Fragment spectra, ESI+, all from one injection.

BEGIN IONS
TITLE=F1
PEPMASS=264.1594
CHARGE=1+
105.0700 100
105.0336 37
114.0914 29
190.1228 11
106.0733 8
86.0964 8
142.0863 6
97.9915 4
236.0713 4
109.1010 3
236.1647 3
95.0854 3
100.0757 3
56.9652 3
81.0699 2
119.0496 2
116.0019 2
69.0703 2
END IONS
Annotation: C15H22NO3+; most likely C15H21NO3 as [M+H]+. No structure assigned. Likely class: Carboxylic acids and derivatives. (p = 0.98). Retention time: 4.9 min.
Annotated peaks: 86.0964 C5H12N+ (C10H10O3 lost) | 105.0336 C7H5O+ (C8H17NO2 lost) | 105.0700 C8H9+ (C7H13NO3 lost) | 114.0914 C6H12NO+ (C9H10O2 lost) | 142.0863 C7H12NO2+ (C8H10O lost) | 190.1228 C12H16NO+ (C3H6O2 lost)
Possible structures for C15H21NO3 [M+H]+ (probability): 0.07 CC(C)CC(NC=O)C(=O)OCCc1ccccc1 (in silico) | 0.03 CCC(C)C(NC=O)C(=O)OCCc1ccccc1 (in silico) | 0.90 none of these

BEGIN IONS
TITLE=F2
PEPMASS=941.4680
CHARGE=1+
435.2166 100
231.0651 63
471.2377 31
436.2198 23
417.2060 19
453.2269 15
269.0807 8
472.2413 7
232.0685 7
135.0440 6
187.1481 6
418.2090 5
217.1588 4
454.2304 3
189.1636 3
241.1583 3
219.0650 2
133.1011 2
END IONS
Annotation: Ion formula C54H69O14+; adduct and structure open. (p = 0.99). Retention time: 5.2 min.
Annotated peaks: 135.0440 C8H7O2+ | 187.1481 C14H19+ | 217.1588 C15H21O+ | 231.0651 C13H11O4+ | 269.0807 C16H13O4+ | 417.2060 C27H29O4+ | 435.2166 C27H31O5+ | 453.2269 C27H33O6+ | 471.2377 C27H35O7+
Possible structures for C27H34O7 [2M+H]+ (probability): 0.19 Arigsugacin I, COc1ccc(-c2cc3c(c(=O)o2)CC2(O)C(C)(CCC4(O)C(C)(C)C(O)CCC24C)O3)cc1 | 0.04 COc1ccc(-c2cc3c(c(=O)o2)C(O)C2C(C)(CCC4(O)C(C)(C)C(O)CCC24C)O3)cc1 (in silico) | 0.77 none of these

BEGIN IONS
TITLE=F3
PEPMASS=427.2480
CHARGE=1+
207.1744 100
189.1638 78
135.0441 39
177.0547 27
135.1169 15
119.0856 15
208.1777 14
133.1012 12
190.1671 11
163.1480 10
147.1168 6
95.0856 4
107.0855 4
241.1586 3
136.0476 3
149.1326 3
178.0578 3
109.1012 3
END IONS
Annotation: Best ion formula, uncertain: C26H35O5+. (p = 0.77). Retention time: 5.2 min.
Annotated peaks: 119.0856 C9H11+ | 133.1012 C10H13+ | 135.0441 C8H7O2+ | 135.1169 C10H15+ | 147.1168 C11H15+ | 163.1480 C12H19+ | 177.0547 C10H9O3+ | 189.1638 C14H21+ | 207.1744 C14H23O+

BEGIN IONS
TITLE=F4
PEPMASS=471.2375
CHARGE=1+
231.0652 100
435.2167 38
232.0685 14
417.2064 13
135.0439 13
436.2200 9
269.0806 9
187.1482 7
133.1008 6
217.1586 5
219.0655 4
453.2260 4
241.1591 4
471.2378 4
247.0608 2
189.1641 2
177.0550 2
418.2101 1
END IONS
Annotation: Ion formula C27H35O7+; adduct and structure open. Likely class: Naphthopyrans. (p = 1.00). Retention time: 5.3 min.
Annotated peaks: 133.1008 C10H13+ | 135.0439 C8H7O2+ | 187.1482 C14H19+ | 217.1586 C15H21O+ | 219.0655 C12H11O4+ | 231.0652 C13H11O4+ | 269.0806 C16H13O4+ | 417.2064 C27H29O4+ (3 H2O lost) | 435.2167 C27H31O5+ (2 H2O lost) | 453.2260 C27H33O6+ (H2O lost) | 471.2378 C27H35O7+ precursor

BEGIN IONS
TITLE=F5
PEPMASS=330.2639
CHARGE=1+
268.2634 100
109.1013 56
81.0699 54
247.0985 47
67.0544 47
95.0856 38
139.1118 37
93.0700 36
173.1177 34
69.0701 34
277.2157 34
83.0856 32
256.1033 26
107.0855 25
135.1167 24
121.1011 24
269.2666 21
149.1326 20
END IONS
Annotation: Ion formula C18H36NO4+; adduct and structure open. (p = 1.00). Retention time: 5.3 min.
Annotated peaks: 67.0544 C5H7+ | 69.0701 C5H9+ | 81.0699 C6H9+ | 83.0856 C6H11+ | 93.0700 C7H9+ | 95.0856 C7H11+ | 107.0855 C8H11+ | 109.1013 C8H13+ | 121.1011 C9H13+ | 135.1167 C10H15+ (C8H21NO4 lost) | 139.1118 C9H15O+ (C9H21NO3 lost) | 149.1326 C11H17+ (C7H19NO4 lost) | 173.1177 C9H17O3+ (C9H19NO lost) | 268.2634 C17H34NO+ (CH2O3 lost) | 277.2157 C18H29O2+ (2 H2O + NH3 lost)

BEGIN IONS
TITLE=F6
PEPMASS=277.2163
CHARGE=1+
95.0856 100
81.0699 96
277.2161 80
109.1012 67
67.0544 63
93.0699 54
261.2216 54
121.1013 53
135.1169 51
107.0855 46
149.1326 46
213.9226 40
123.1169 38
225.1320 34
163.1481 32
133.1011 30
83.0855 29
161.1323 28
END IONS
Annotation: Ion formula C18H29O2+; adduct and structure open. Likely class: Fatty Acyls. (p = 1.00). Retention time: 5.5 min.
Annotated peaks: 67.0544 C5H7+ | 81.0699 C6H9+ (C12H20O2 lost) | 83.0855 C6H11+ (C12H18O2 lost) | 93.0699 C7H9+ (C11H20O2 lost) | 95.0856 C7H11+ (C11H18O2 lost) | 107.0855 C8H11+ (C10H18O2 lost) | 109.1012 C8H13+ (C10H16O2 lost) | 121.1013 C9H13+ (C9H16O2 lost) | 123.1169 C9H15+ (C9H14O2 lost) | 133.1011 C10H13+ (C8H16O2 lost) | 135.1169 C10H15+ (C8H14O2 lost) | 149.1326 C11H17+ (C7H12O2 lost) | 161.1323 C12H17+ (C6H12O2 lost) | 163.1481 C12H19+ (C6H10O2 lost) | 277.2161 C18H29O2+ precursor

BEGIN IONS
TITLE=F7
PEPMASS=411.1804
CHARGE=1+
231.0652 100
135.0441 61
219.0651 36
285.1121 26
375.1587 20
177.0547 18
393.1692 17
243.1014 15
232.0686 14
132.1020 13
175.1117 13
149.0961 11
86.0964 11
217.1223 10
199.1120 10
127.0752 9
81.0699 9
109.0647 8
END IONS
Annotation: The ion is best explained as C24H27O6+. Retention time: 5.5 min.
Annotated peaks: 81.0699 C6H9+ | 109.0647 C7H9O+ | 127.0752 C7H11O2+ | 135.0441 C8H7O2+ | 149.0961 C10H13O+ | 175.1117 C12H15O+ | 177.0547 C10H9O3+ | 199.1120 C14H15O+ | 217.1223 C14H17O2+ (C10H10O4 lost) | 219.0651 C12H11O4+ (C12H16O2 lost) | 231.0652 C13H11O4+ (C11H16O2 lost) | 243.1014 C15H15O3+ (C9H12O3 lost) | 285.1121 C17H17O4+ (C7H10O2 lost) | 375.1587 C24H23O4+ (2 H2O lost) | 393.1692 C24H25O5+ (H2O lost)

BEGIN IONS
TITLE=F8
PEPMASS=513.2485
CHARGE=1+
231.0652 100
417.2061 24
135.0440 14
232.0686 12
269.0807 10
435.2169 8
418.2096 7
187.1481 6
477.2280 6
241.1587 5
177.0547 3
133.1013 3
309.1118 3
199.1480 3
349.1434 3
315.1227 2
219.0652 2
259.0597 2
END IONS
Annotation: C29H37O8+; most likely C29H36O8 as [M+H]+. No structure assigned. Likely class: Naphthopyrans. (p = 0.99). Retention time: 5.5 min.
Annotated peaks: 135.0440 C8H7O2+ | 187.1481 C14H19+ | 231.0652 C13H11O4+ | 241.1587 C17H21O+ | 269.0807 C16H13O4+ | 417.2061 C27H29O4+ (C2H8O4 lost) | 435.2169 C27H31O5+ (C2H6O3 lost) | 477.2280 C29H33O6+ (2 H2O lost)
Possible structures for C29H36O8 [M+H]+ (probability): 0.21 Arisugacin D, COc1ccc(-c2cc3c(c(=O)o2)CC2(O)C(C)(CCC4(O)C(C)(C)C(OC(C)=O)CCC24C)O3)cc1 | 0.79 none of these

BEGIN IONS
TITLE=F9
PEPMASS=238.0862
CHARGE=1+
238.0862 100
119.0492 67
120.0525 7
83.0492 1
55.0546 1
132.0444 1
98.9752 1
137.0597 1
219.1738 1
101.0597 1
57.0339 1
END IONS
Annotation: Best ion formula, uncertain: C15H12NO2+. (p = 0.73). Retention time: 5.6 min.
Annotated peaks: 119.0492 C8H7O+ (C7H5NO lost) | 238.0862 C15H12NO2+ precursor

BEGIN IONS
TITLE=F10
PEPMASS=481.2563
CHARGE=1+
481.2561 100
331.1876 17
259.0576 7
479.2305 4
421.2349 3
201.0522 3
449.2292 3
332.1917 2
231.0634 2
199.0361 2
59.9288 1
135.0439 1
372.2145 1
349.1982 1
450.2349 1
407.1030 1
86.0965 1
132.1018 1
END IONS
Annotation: No confident match or formula. Retention time: 5.6 min.

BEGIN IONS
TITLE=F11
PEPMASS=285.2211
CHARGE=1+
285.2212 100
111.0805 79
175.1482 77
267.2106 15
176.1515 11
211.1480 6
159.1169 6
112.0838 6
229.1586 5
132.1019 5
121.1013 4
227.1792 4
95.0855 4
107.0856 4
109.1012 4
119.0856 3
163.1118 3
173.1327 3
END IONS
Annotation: Ion formula C20H29O+; adduct and structure open. (p = 1.00). Retention time: 5.6 min.
Annotated peaks: 95.0855 C7H11+ (C13H18O lost) | 107.0856 C8H11+ (C12H18O lost) | 109.1012 C8H13+ (C12H16O lost) | 111.0805 C7H11O+ (C13H18 lost) | 121.1013 C9H13+ (C11H16O lost) | 159.1169 C12H15+ (C8H14O lost) | 175.1482 C13H19+ (C7H10O lost) | 211.1480 C16H19+ (C4H10O lost) | 227.1792 C17H23+ (C3H6O lost) | 229.1586 C16H21O+ (C4H8 lost) | 267.2106 C20H27+ (H2O lost) | 285.2212 C20H29O+ precursor

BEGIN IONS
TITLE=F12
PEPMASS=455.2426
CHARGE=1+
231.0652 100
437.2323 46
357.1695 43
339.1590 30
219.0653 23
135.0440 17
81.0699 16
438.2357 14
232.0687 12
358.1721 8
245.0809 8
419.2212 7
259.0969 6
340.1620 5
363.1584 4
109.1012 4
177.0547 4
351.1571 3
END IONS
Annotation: Ion formula C27H35O6+; adduct and structure open. (p = 0.99). Retention time: 5.7 min.
Annotated peaks: 81.0699 C6H9+ | 109.1012 C8H13+ | 135.0440 C8H7O2+ | 219.0653 C12H11O4+ | 231.0652 C13H11O4+ | 245.0809 C14H13O4+ | 259.0969 C15H15O4+ (C12H20O2 lost) | 339.1590 C21H23O4+ (C6H12O2 lost) | 357.1695 C21H25O5+ (C6H10O lost) | 419.2212 C27H31O4+ (2 H2O lost) | 437.2323 C27H33O5+ (H2O lost)

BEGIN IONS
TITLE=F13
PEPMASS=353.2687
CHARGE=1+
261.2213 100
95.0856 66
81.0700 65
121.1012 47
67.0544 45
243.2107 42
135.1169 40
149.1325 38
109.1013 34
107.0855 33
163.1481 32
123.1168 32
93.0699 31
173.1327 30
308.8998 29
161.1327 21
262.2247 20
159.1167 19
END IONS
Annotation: [M+H]+ of MG 18:3, C21H36O4. (p = 0.93). Retention time: 5.7 min.
Annotated peaks: 67.0544 C5H7+ | 81.0700 C6H9+ | 93.0699 C7H9+ | 95.0856 C7H11+ | 107.0855 C8H11+ | 109.1013 C8H13+ | 121.1012 C9H13+ | 123.1168 C9H15+ | 135.1169 C10H15+ | 149.1325 C11H17+ | 159.1167 C12H15+ (C9H22O4 lost) | 161.1327 C12H17+ (C9H20O4 lost) | 163.1481 C12H19+ (C9H18O4 lost) | 173.1327 C13H17+ (C8H20O4 lost) | 243.2107 C18H27+ (C3H10O4 lost) | 261.2213 C18H29O+ (C3H8O3 lost)

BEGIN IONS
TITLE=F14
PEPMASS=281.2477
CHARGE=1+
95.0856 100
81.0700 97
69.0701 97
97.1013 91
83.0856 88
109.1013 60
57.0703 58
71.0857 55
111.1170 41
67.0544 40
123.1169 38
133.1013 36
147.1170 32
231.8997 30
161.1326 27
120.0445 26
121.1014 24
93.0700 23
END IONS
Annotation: Ion formula C18H33O2+; adduct and structure open. Likely class: Fatty Acyls. (p = 1.00). Retention time: 5.8 min.
Annotated peaks: 57.0703 C4H9+ | 67.0544 C5H7+ | 69.0701 C5H9+ | 71.0857 C5H11+ | 81.0700 C6H9+ | 83.0856 C6H11+ (C12H22O2 lost) | 93.0700 C7H9+ (C11H24O2 lost) | 95.0856 C7H11+ (C11H22O2 lost) | 97.1013 C7H13+ (C11H20O2 lost) | 109.1013 C8H13+ (C10H20O2 lost) | 111.1170 C8H15+ (C10H18O2 lost) | 121.1014 C9H13+ (C9H20O2 lost) | 123.1169 C9H15+ (C9H18O2 lost) | 133.1013 C10H13+ (C8H20O2 lost) | 147.1170 C11H15+ (C7H18O2 lost)

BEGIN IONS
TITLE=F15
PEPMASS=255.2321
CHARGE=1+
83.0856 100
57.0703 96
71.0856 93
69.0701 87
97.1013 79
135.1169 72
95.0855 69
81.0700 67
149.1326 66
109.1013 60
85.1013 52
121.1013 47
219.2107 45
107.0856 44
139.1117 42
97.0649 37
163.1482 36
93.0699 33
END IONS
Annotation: Ion formula C16H31O2+; adduct and structure open. Likely class: Fatty Acyls. (p = 1.00). Retention time: 5.9 min.
Annotated peaks: 57.0703 C4H9+ (C12H22O2 lost) | 69.0701 C5H9+ (C11H22O2 lost) | 71.0856 C5H11+ (C11H20O2 lost) | 81.0700 C6H9+ (C10H22O2 lost) | 83.0856 C6H11+ (C10H20O2 lost) | 85.1013 C6H13+ (C10H18O2 lost) | 93.0699 C7H9+ (C9H22O2 lost) | 95.0855 C7H11+ (C9H20O2 lost) | 97.0649 C6H9O+ (C10H22O lost) | 97.1013 C7H13+ (C9H18O2 lost) | 107.0856 C8H11+ (C8H20O2 lost) | 109.1013 C8H13+ (C8H18O2 lost) | 121.1013 C9H13+ (C7H18O2 lost) | 135.1169 C10H15+ (C6H16O2 lost) | 139.1117 C9H15O+ (C7H16O lost) | 219.2107 C16H27+ (2 H2O lost)

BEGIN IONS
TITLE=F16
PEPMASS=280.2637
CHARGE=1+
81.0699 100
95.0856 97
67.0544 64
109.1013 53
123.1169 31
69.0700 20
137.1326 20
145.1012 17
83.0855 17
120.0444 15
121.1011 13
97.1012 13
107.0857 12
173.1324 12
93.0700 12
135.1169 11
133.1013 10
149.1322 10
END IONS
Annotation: Ion formula C18H34NO+; adduct and structure open. Likely class: Fatty Acyls. (p = 1.00). Retention time: 5.9 min.
Annotated peaks: 67.0544 C5H7+ | 69.0700 C5H9+ | 81.0699 C6H9+ (C12H25NO lost) | 83.0855 C6H11+ (C12H23NO lost) | 93.0700 C7H9+ (C11H25NO lost) | 95.0856 C7H11+ (C11H23NO lost) | 97.1012 C7H13+ (C11H21NO lost) | 107.0857 C8H11+ (C10H23NO lost) | 109.1013 C8H13+ (C10H21NO lost) | 121.1011 C9H13+ (C9H21NO lost) | 123.1169 C9H15+ (C9H19NO lost) | 133.1013 C10H13+ (C8H21NO lost) | 135.1169 C10H15+ (C8H19NO lost) | 137.1326 C10H17+ (C8H17NO lost) | 145.1012 C11H13+ (C7H21NO lost) | 149.1322 C11H17+ (C7H17NO lost)

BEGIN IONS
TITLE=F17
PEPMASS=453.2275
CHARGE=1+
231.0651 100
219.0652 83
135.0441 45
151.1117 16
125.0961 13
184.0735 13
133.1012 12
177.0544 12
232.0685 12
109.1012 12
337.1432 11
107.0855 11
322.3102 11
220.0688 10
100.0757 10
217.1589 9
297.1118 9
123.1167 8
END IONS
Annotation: Ion formula C27H33O6+; adduct and structure open. Likely class: Naphthopyrans. (p = 0.95). Retention time: 5.9 min.
Annotated peaks: 107.0855 C8H11+ | 109.1012 C8H13+ | 123.1167 C9H15+ | 125.0961 C8H13O+ | 133.1012 C10H13+ | 135.0441 C8H7O2+ | 151.1117 C10H15O+ | 177.0544 C10H9O3+ | 184.0735 C9H12O4+• | 217.1589 C15H21O+ | 219.0652 C12H11O4+ | 231.0651 C13H11O4+ | 297.1118 C18H17O4+ (C9H16O2 lost) | 337.1432 C21H21O4+ (C6H12O2 lost)

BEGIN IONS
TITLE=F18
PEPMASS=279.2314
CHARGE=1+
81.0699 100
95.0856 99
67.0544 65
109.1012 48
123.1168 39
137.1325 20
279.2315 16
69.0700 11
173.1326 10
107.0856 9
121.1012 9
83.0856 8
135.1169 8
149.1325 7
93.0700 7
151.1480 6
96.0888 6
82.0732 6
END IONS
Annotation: Ion formula C18H31O2+; adduct and structure open. Likely class: Fatty Acyls. (p = 1.00). Retention time: 6.0 min.
Annotated peaks: 67.0544 C5H7+ | 69.0700 C5H9+ | 81.0699 C6H9+ (C12H22O2 lost) | 83.0856 C6H11+ (C12H20O2 lost) | 93.0700 C7H9+ (C11H22O2 lost) | 95.0856 C7H11+ (C11H20O2 lost) | 107.0856 C8H11+ (C10H20O2 lost) | 109.1012 C8H13+ (C10H18O2 lost) | 121.1012 C9H13+ (C9H18O2 lost) | 123.1168 C9H15+ (C9H16O2 lost) | 135.1169 C10H15+ (C8H16O2 lost) | 137.1325 C10H17+ (C8H14O2 lost) | 149.1325 C11H17+ (C7H14O2 lost) | 151.1480 C11H19+ (C7H12O2 lost) | 279.2315 C18H31O2+ precursor

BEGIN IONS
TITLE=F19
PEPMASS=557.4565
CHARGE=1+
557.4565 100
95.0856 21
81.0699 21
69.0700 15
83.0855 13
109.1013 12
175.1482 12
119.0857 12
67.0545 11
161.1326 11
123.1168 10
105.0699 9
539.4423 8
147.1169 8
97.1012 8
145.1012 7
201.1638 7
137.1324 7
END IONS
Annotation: Ion formula C36H61O4+; adduct and structure open. Likely class: Fatty Acyls. (p = 1.00). Retention time: 6.1 min.
Annotated peaks: 67.0545 C5H7+ | 69.0700 C5H9+ | 81.0699 C6H9+ | 83.0855 C6H11+ | 95.0856 C7H11+ | 97.1012 C7H13+ | 105.0699 C8H9+ | 109.1013 C8H13+ | 119.0857 C9H11+ | 123.1168 C9H15+ | 137.1324 C10H17+ | 145.1012 C11H13+ | 147.1169 C11H15+ | 161.1326 C12H17+ | 175.1482 C13H19+ | 201.1638 C15H21+ | 557.4565 C36H61O4+ precursor

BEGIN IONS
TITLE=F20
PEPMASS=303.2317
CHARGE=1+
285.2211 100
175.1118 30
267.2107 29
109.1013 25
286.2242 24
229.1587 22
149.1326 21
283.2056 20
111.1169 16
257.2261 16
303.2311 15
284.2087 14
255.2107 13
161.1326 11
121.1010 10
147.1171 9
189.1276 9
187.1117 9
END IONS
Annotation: Ion formula C20H31O2+; adduct and structure open. (p = 1.00). Retention time: 6.1 min.
Annotated peaks: 109.1013 C8H13+ (C12H18O2 lost) | 111.1169 C8H15+ (C12H16O2 lost) | 121.1010 C9H13+ (C11H18O2 lost) | 147.1171 C11H15+ (C9H16O2 lost) | 149.1326 C11H17+ (C9H14O2 lost) | 161.1326 C12H17+ (C8H14O2 lost) | 175.1118 C12H15O+ (C8H16O lost) | 187.1117 C13H15O+ (C7H16O lost) | 189.1276 C13H17O+ (C7H14O lost) | 229.1587 C16H21O+ (C4H10O lost) | 255.2107 C19H27+ (CH4O2 lost) | 257.2261 C19H29+ (CH2O2 lost) | 267.2107 C20H27+ (2 H2O lost) | 285.2211 C20H29O+ (H2O lost) | 303.2311 C20H31O2+ precursor

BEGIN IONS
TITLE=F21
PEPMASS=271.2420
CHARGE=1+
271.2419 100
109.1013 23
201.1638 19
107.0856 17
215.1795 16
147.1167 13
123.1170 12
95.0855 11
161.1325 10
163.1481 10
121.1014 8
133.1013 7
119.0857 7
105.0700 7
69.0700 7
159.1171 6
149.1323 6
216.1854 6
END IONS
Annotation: Ion formula C20H31+; adduct and structure open. (p = 1.00). Retention time: 6.2 min.
Annotated peaks: 69.0700 C5H9+ | 95.0855 C7H11+ (C13H20 lost) | 105.0700 C8H9+ (C12H22 lost) | 107.0856 C8H11+ (C12H20 lost) | 109.1013 C8H13+ (C12H18 lost) | 119.0857 C9H11+ (C11H20 lost) | 121.1014 C9H13+ (C11H18 lost) | 123.1170 C9H15+ (C11H16 lost) | 133.1013 C10H13+ (C10H18 lost) | 147.1167 C11H15+ (C9H16 lost) | 149.1323 C11H17+ (C9H14 lost) | 159.1171 C12H15+ (C8H16 lost) | 161.1325 C12H17+ (C8H14 lost) | 163.1481 C12H19+ (C8H12 lost) | 201.1638 C15H21+ (C5H10 lost) | 215.1795 C16H23+ (C4H8 lost) | 271.2419 C20H31+ precursor

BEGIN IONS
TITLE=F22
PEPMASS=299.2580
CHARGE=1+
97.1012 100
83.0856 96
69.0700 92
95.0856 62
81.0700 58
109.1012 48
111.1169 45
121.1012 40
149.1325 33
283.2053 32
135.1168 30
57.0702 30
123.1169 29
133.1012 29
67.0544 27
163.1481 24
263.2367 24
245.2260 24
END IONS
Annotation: Ion formula C18H35O3+; adduct and structure open. (p = 1.00). Retention time: 6.2 min.
Annotated peaks: 57.0702 C4H9+ | 67.0544 C5H7+ | 69.0700 C5H9+ | 81.0700 C6H9+ | 83.0856 C6H11+ | 95.0856 C7H11+ | 97.1012 C7H13+ | 109.1012 C8H13+ (C10H22O3 lost) | 111.1169 C8H15+ (C10H20O3 lost) | 121.1012 C9H13+ (C9H22O3 lost) | 123.1169 C9H15+ (C9H20O3 lost) | 133.1012 C10H13+ (C8H22O3 lost) | 135.1168 C10H15+ (C8H20O3 lost) | 149.1325 C11H17+ (C7H18O3 lost) | 163.1481 C12H19+ (C6H16O3 lost) | 245.2260 C18H29+ (3 H2O lost) | 263.2367 C18H31O+ (2 H2O lost)

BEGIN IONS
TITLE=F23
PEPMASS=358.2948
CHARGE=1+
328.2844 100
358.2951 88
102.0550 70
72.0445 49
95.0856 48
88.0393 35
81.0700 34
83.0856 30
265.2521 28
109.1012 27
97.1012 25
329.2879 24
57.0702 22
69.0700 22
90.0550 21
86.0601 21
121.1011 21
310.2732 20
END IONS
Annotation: Best ion formula, uncertain: C20H40NO4+. (p = 0.70). Retention time: 6.2 min.
Annotated peaks: 57.0702 C4H9+ | 69.0700 C5H9+ | 72.0445 C3H6NO+ | 81.0700 C6H9+ | 83.0856 C6H11+ | 86.0601 C4H8NO+ | 88.0393 C3H6NO2+ | 90.0550 C3H8NO2+ | 95.0856 C7H11+ | 97.1012 C7H13+ | 102.0550 C4H8NO2+ | 109.1012 C8H13+ | 121.1011 C9H13+ | 265.2521 C18H33O+ (C2H7NO3 lost) | 310.2732 C19H36NO2+ (CH4O2 lost) | 328.2844 C19H38NO3+ (CH2O lost) | 358.2951 C20H40NO4+ precursor

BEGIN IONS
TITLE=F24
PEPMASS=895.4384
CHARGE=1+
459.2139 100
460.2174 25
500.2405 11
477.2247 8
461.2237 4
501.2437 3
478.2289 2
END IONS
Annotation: No confident match or formula. Retention time: 6.2 min.

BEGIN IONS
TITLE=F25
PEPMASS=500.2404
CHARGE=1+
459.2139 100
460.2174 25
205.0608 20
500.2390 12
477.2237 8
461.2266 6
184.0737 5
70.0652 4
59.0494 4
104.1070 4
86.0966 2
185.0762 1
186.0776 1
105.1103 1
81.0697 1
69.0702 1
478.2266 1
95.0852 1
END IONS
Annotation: No annotation. Retention time: 6.3 min.

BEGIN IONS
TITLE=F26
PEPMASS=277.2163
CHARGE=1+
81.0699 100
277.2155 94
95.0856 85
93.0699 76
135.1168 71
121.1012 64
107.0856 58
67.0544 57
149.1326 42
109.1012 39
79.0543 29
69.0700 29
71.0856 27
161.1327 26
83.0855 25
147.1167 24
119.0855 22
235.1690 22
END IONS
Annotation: Ion formula C18H29O2+; adduct and structure open. (p = 1.00). Retention time: 6.3 min.
Annotated peaks: 67.0544 C5H7+ | 69.0700 C5H9+ | 71.0856 C5H11+ | 79.0543 C6H7+ (C12H22O2 lost) | 81.0699 C6H9+ (C12H20O2 lost) | 83.0855 C6H11+ (C12H18O2 lost) | 93.0699 C7H9+ (C11H20O2 lost) | 95.0856 C7H11+ (C11H18O2 lost) | 107.0856 C8H11+ (C10H18O2 lost) | 109.1012 C8H13+ (C10H16O2 lost) | 119.0855 C9H11+ (C9H18O2 lost) | 121.1012 C9H13+ (C9H16O2 lost) | 135.1168 C10H15+ (C8H14O2 lost) | 147.1167 C11H15+ (C7H14O2 lost) | 149.1326 C11H17+ (C7H12O2 lost) | 161.1327 C12H17+ (C6H12O2 lost) | 235.1690 C15H23O2+ (C3H6 lost) | 277.2155 C18H29O2+ precursor

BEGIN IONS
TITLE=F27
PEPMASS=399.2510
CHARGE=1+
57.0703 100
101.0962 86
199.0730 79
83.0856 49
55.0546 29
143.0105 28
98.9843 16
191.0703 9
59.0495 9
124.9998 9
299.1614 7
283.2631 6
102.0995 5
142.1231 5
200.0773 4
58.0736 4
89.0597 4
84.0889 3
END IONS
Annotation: Level 2: Tri(butoxyethyl)phosphate | C18H39O7P | [M+H]+ | CCCCOCCOP(=O)(OCCOCCCC)OCCOCCCC. Class: Organic acids and derivatives / Organic phosphoric acids and derivatives. Retention time: 6.4 min.
Annotated peaks: 55.0546 C4H7+ | 57.0703 C4H9+ | 59.0495 C3H7O+ | 83.0856 C6H11+ | 89.0597 C4H9O2+ | 98.9843 H4O4P+ | 101.0962 C6H13O+ | 124.9998 C2H6O4P+ | 143.0105 C2H8O5P+ | 199.0730 C6H16O5P+ | 299.1614 C12H28O6P+ (C6H12O lost)

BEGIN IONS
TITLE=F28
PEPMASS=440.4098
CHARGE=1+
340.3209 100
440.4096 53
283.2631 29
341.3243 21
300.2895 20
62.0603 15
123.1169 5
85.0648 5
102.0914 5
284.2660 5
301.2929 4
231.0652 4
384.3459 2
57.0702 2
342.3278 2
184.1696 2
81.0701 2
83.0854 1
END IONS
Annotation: C27H54NO3+; most likely C27H53NO3 as [M+H]+. No structure assigned. Likely class: Fatty Acyls. (p = 0.96). Retention time: 6.5 min.
Annotated peaks: 62.0603 C2H8NO+ | 85.0648 C5H9O+ | 102.0914 C5H12NO+ | 123.1169 C9H15+ | 283.2631 C18H35O2+ (C9H19NO lost) | 300.2895 C18H38NO2+ (C9H16O lost) | 340.3209 C21H42NO2+ (C6H12O lost) | 440.4096 C27H54NO3+ precursor
Possible structures for C27H53NO3 [M+H]+ (probability): 0.20 CCCCCCCCCCCCCCCC(=O)OCCN1C(C)(C)CC(O)CC1(C)C (in silico) | 0.80 none of these

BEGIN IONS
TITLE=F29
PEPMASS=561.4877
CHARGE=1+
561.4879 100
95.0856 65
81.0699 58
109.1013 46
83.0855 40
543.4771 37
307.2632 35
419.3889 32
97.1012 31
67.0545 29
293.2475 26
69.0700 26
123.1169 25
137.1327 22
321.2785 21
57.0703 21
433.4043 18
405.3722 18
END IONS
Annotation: Ion formula C36H65O4+; adduct and structure open. Likely class: Fatty Acyls. (p = 1.00). Retention time: 6.5 min.
Annotated peaks: 57.0703 C4H9+ | 67.0545 C5H7+ | 69.0700 C5H9+ | 81.0699 C6H9+ | 83.0855 C6H11+ | 95.0856 C7H11+ | 97.1012 C7H13+ | 109.1013 C8H13+ | 123.1169 C9H15+ | 137.1327 C10H17+ | 293.2475 C19H33O2+ | 307.2632 C20H35O2+ | 321.2785 C21H37O2+ | 405.3722 C27H49O2+ (C9H16O2 lost) | 419.3889 C28H51O2+ (C8H14O2 lost) | 433.4043 C29H53O2+ (C7H12O2 lost) | 543.4771 C36H63O3+ (H2O lost) | 561.4879 C36H65O4+ precursor

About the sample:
The study covers: Alternaria sp. CIGOM4, Penicillium echinulatum CONTIG4, Biatriospora sp. CIGOM2, Penicillium sp. CIGOM10
Instrument: Q Exactive Plus
Study design: Fungal strains isolated from deep-sea sediments of the Gulf of Mexico were grown on rice medium under different temperature, light and salinity conditions (OSMAC) to explore their chemistry and antimicrobial potential. Extracts were profiled by LC-MS/MS and molecular networking.
Material: rice culture organic extract
Project: CIGOM SELECTED 15 g 20210726 MASSIVE
Repository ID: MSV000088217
